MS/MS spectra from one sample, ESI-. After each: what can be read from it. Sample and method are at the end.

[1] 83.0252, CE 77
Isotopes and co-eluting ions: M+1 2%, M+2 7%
(40.0068) 4, (41.0146) 30, (68.0019) 4 (C2N2O-•), (73.8828) 4, (83.0252) 100 (C3H3N2O- (precursor))
Interpretation: C3H3N2O-; most likely C3H4N2O as [M-H]-. No structure assigned. Retention 16.8 min.
Candidates for C3H4N2O [M-H]-, with the chance of each: 0.43 N-cyanoacetamide, CC(=O)NC#N | 0.57 other

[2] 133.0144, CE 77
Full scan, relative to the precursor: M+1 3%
(43.0192) 17 (C2H3O- (loss of C2H2O4)), (71.0140) 68 (C3H3O2- (loss of CH2O3)), (72.9933) 15 (C2HO3- (loss of C2H4O2)), (89.0247) 11 (C3H5O3- (loss of CO2)), (115.0039) 100 (C4H3O4- (loss of H2O)), (133.0142) 42 (C4H5O5- (precursor))
Interpretation: Level 2: Malic acid | C4H6O5 | [M-H]- | O=C(O)CC(O)C(=O)O. (Organic acids and derivatives / Hydroxy acids and derivatives). Retention 16.5 min.

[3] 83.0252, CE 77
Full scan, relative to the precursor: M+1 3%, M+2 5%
(40.0068) 5, (41.0146) 50, (41.9987) 5 (CNO- (loss of C2H3N)), (48.9362) 4, (60.9824) 5, (68.0018) 5, (83.0252) 100 (C3H3N2O- (precursor))
Interpretation: C3H3N2O-; most likely C3H4N2O as [M-H]-. No structure assigned. Retention 16.7 min.
Candidates for C3H4N2O [M-H]-, with the chance of each: 0.43 N-cyanoacetamide, CC(=O)NC#N | 0.57 other

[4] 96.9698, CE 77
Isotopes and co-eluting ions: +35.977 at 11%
(65.9548) 13, (78.9592) 100 (CClO2- (loss of H2O)), (79.9573) 15, (96.9691) 26 (CH2ClO3- (precursor))
Interpretation: The ion is CH2ClO3-. Retention 16.9 min.
Candidates for CH3ClO3 [M-H]-, with the chance of each: 0.26 chloromethanetriol, OC(O)(O)Cl | 0.74 other

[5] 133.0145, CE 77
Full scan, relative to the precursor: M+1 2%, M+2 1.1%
(43.0191) 13 (C2H3O- (loss of C2H2O4)), (55.0475) 7, (71.0141) 57 (C3H3O2- (loss of CH2O3)), (72.9934) 14 (C2HO3- (loss of C2H4O2)), (89.0247) 12 (C3H5O3- (loss of CO2)), (115.0039) 100 (C4H3O4- (loss of H2O)), (133.0143) 54 (C4H5O5- (precursor))
Interpretation: [M-H]-, C4H6O5, O=C(O)CC(O)C(=O)O, Malic acid [level 2]. Class: Hydroxy acids and derivatives. Retention 16.7 min.

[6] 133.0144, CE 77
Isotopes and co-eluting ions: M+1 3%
(43.0191) 11 (C2H3O- (loss of C2H2O4)), (71.0139) 60 (C3H3O2- (loss of CH2O3)), (72.9931) 13 (C2HO3- (loss of C2H4O2)), (73.0501) 6, (89.0245) 6 (C3H5O3- (loss of CO2)), (89.9622) 5, (115.0039) 100 (C4H3O4- (loss of H2O)), (133.0148) 33 (C4H5O5- (precursor))
Interpretation: [M-H]-, C4H6O5, O=C(O)CC(O)C(=O)O, Malic acid [level 2]. Class: Hydroxy acids and derivatives. Retention 16.6 min.

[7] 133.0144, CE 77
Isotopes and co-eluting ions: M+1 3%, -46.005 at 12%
(41.0034) 7 (C2HO- (loss of C2H4O4)), (43.0190) 12 (C2H3O- (loss of C2H2O4)), (49.0684) 6, (71.0140) 56 (C3H3O2- (loss of CH2O3)), (72.9930) 15 (C2HO3- (loss of C2H4O2)), (89.0248) 8 (C3H5O3- (loss of CO2)), (115.0040) 100 (C4H3O4- (loss of H2O)), (133.0142) 42 (C4H5O5- (precursor))
Interpretation: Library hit: Malic acid; C4H6O5; [M-H]-; O=C(O)CC(O)C(=O)O. Belongs to Hydroxy acids and derivatives. Retention 16.7 min.

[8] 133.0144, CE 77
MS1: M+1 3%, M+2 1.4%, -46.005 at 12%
(43.0189) 8 (C2H3O- (loss of C2H2O4)), (71.0140) 53 (C3H3O2- (loss of CH2O3)), (72.9934) 10 (C2HO3- (loss of C2H4O2)), (89.0249) 7 (C3H5O3- (loss of CO2)), (96.9988) 6, (115.0039) 100 (C4H3O4- (loss of H2O)), (133.0145) 34 (C4H5O5- (precursor))
Interpretation: [M-H]-, C4H6O5, O=C(O)CC(O)C(=O)O, Malic acid [level 2]. Belongs to Organic acids and derivatives / Hydroxy acids and derivatives. Retention 16.9 min.

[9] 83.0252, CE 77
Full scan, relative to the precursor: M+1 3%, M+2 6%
(40.0068) 7, (41.0146) 40, (68.0018) 9 (C2N2O-•), (83.0253) 100 (C3H3N2O- (precursor))
Interpretation: C3H3N2O-; most likely C3H4N2O as [M-H]-. No structure assigned. Retention 16.5 min.
Candidates for C3H4N2O [M-H]-, with the chance of each: 0.43 N-cyanoacetamide, CC(=O)NC#N | 0.57 other

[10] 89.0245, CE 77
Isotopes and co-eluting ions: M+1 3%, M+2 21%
(41.0035) 13 (C2HO- (loss of CH4O2)), (43.0190) 49 (C2H3O- (loss of CH2O2)), (89.0247) 100 (C3H5O3- (precursor))
Interpretation: The ion is C3H5O3-. Retention 16.7 min.

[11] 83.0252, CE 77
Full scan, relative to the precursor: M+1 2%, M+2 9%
(40.0067) 5, (41.0146) 36, (41.9985) 5 (CNO- (loss of C2H3N)), (68.0016) 5 (C2N2O-•), (72.9371) 5, (83.0254) 100 (C3H3N2O- (precursor))
Interpretation: C3H3N2O-; most likely C3H4N2O as [M-H]-. No structure assigned. Retention 17.0 min.
Candidates for C3H4N2O [M-H]-, with the chance of each: 0.43 N-cyanoacetamide, CC(=O)NC#N | 0.57 other

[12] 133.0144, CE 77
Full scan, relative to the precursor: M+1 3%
(43.0190) 11 (C2H3O- (loss of C2H2O4)), (71.0140) 75 (C3H3O2- (loss of CH2O3)), (72.9933) 11 (C2HO3- (loss of C2H4O2)), (115.0041) 100 (C4H3O4- (loss of H2O)), (133.0146) 43 (C4H5O5- (precursor))
Interpretation: The ion is C4H5O5-. Retention 17.0 min.

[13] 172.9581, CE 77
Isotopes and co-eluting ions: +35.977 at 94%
(76.9701) 28 (CHO2S- (loss of CH4O3S)), (136.9370) 4 (C2HO3S2- (loss of 2 H2O)), (154.9476) 100 (C2H3O4S2- (loss of H2O)), (172.9583) 6 (C2H5O5S2- (precursor))
Interpretation: The ion is C2H5O5S2-. Another ion of the same compound would help confirm this. Retention 16.6 min.

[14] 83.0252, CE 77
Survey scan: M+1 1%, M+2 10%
(40.0068) 7, (40.0193) 6 (C2H2N- (loss of HNCO)), (41.0146) 38, (41.9986) 5 (CNO- (loss of C2H3N)), (83.0252) 100 (C3H3N2O- (precursor))
Interpretation: C3H3N2O-; most likely C3H4N2O as [M-H]-. No structure assigned. Retention 16.8 min.
Candidates for C3H4N2O [M-H]-, with the chance of each: 0.31 N-cyanoacetamide, CC(=O)NC#N | 0.69 other

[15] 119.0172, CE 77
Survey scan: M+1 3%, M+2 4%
(59.9676) 6, (60.9753) 15 (CHOS- (loss of C3H6O)), (76.9701) 65 (CHO2S- (loss of C3H6)), (81.0167) 6, (87.9034) 7, (119.0170) 100 (C4H7O2S- (precursor))
Interpretation: C4H7O2S-; most likely C4H8O2S as [M-H]-. No structure assigned. Retention 16.8 min.

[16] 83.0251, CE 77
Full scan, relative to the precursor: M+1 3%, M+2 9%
(40.0068) 8, (41.0146) 36, (57.0060) 5, (68.0018) 5 (C2N2O-•), (83.0253) 100 (C3H3N2O- (precursor))
Interpretation: C3H3N2O-; most likely C3H4N2O as [M-H]-. No structure assigned. Retention 17.0 min.
Candidates for C3H4N2O [M-H]-, with the chance of each: 0.43 N-cyanoacetamide, CC(=O)NC#N | 0.57 other

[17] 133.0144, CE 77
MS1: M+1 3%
(40.9087) 8, (43.0191) 14 (C2H3O- (loss of C2H2O4)), (71.0141) 68 (C3H3O2- (loss of CH2O3)), (72.9936) 15 (C2HO3- (loss of C2H4O2)), (81.0271) 8, (89.0251) 10 (C3H5O3- (loss of CO2)), (115.0037) 100 (C4H3O4- (loss of H2O)), (122.8664) 7, (123.9593) 7, (133.0146) 35 (C4H5O5- (precursor))
Interpretation: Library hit: Malic acid; C4H6O5; [M-H]-; O=C(O)CC(O)C(=O)O. Compound class: Hydroxy acids and derivatives. Retention 16.8 min.

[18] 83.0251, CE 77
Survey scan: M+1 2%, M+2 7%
(40.0068) 10, (41.0146) 35, (68.0019) 9 (C2N2O-•), (83.0252) 100 (C3H3N2O- (precursor))
Interpretation: C3H3N2O-; most likely C3H4N2O as [M-H]-. No structure assigned. Retention 16.9 min.
Candidates for C3H4N2O [M-H]-, with the chance of each: 0.43 N-cyanoacetamide, CC(=O)NC#N | 0.57 other

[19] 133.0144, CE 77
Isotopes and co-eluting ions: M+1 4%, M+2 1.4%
(41.0035) 7 (C2HO- (loss of C2H4O4)), (43.0190) 11 (C2H3O- (loss of C2H2O4)), (71.0141) 74 (C3H3O2- (loss of CH2O3)), (72.9934) 21 (C2HO3- (loss of C2H4O2)), (89.0243) 11 (C3H5O3- (loss of CO2)), (115.0041) 100 (C4H3O4- (loss of H2O)), (124.9455) 6, (133.0143) 39 (C4H5O5- (precursor))
Interpretation: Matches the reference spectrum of Malic acid. Formula C4H6O5, ion [M-H]-, structure O=C(O)CC(O)C(=O)O. Compound class: Hydroxy acids and derivatives. Retention 16.8 min.

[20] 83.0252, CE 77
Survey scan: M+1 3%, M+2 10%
(40.0068) 7, (41.0146) 38, (41.9987) 4 (CNO- (loss of C2H3N)), (65.0728) 4, (68.0016) 6 (C2N2O-•), (83.0253) 100 (C3H3N2O- (precursor))
Interpretation: C3H3N2O-; most likely C3H4N2O as [M-H]-. No structure assigned. Retention 16.7 min.
Candidates for C3H4N2O [M-H]-, with the chance of each: 0.43 N-cyanoacetamide, CC(=O)NC#N | 0.57 other

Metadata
Acquired on: Thermo Orbitrap Exploris 240
Run type: blank
Sample metadata: material: Bacterial cells
Data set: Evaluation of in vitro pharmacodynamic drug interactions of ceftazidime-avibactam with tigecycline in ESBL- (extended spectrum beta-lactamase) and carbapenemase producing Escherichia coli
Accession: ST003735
